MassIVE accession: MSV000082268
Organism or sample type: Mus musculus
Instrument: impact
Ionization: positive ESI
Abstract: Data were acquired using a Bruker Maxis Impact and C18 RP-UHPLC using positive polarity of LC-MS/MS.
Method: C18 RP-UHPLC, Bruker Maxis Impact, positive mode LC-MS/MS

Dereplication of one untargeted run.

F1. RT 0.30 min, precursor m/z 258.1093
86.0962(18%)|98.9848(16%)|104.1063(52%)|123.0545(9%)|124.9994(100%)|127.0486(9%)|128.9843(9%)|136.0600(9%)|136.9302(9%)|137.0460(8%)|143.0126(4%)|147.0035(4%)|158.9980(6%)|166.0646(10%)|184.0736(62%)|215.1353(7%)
Composition C8H21NO6P+; not identified further.
Annotated peaks: m/z 184.0736 C5H15NO4P+ (C3H6O2 lost); m/z 124.9994 C2H6O4P+; m/z 104.1063 C5H14NO+; m/z 98.9848 H4O4P+; m/z 86.0962 C5H12N+

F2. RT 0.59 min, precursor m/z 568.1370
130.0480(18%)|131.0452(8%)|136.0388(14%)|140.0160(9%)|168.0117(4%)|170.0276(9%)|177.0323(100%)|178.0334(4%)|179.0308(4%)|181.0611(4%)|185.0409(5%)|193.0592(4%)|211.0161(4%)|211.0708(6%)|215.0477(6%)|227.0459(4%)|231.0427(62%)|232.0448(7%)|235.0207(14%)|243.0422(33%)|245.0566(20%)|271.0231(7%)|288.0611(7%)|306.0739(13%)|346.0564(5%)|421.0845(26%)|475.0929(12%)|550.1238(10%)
Formula only (level 4): C26H20F3N7O3S, [M+H]+.
Annotated peaks: m/z 550.1238 C26H19F3N7O2S+ (H2O lost); m/z 475.0929 C24H14F3N6S+ (C2H7NO3 lost); m/z 140.0160 C6H6NOS+; m/z 136.0388 C7H6NO2+; m/z 131.0452 C4H7N2O3+

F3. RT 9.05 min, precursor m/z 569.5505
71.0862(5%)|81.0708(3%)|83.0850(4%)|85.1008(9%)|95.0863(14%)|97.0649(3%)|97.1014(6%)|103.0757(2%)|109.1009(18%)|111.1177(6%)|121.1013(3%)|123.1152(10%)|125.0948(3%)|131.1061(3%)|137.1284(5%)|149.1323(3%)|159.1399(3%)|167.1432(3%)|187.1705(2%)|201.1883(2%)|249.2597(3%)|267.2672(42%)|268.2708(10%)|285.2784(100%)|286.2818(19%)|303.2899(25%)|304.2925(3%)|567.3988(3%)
Composition C36H73O4+; not identified further.
Annotated peaks: m/z 303.2899 C18H39O3+; m/z 285.2784 C18H37O2+; m/z 267.2672 C18H35O+; m/z 109.1009 C8H13+; m/z 97.1014 C7H13+; m/z 85.1008 C6H13+; m/z 83.0850 C6H11+; m/z 71.0862 C5H11+

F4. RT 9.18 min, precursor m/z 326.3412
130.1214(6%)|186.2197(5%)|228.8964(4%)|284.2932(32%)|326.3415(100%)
Composition C21H44NO+; not identified further.
Annotated peaks: m/z 326.3415 C21H44NO+ precursor; m/z 284.2932 C18H38NO+ (C3H6 lost); m/z 130.1214 C7H16NO+
Ranked candidates for C21H43NO [M+H]+: 11% 16-methyl-N-propan-2-ylheptadecanamide, CC(C)CCCCCCCCCCCCCCC(=O)NC(C)C; 8% N-propan-2-yloctadecanamide, CCCCCCCCCCCCCCCCCC(=O)NC(C)C; 3% N-propyloctadecanamide, CCCCCCCCCCCCCCCCCC(=O)NCCC; 78% not listed
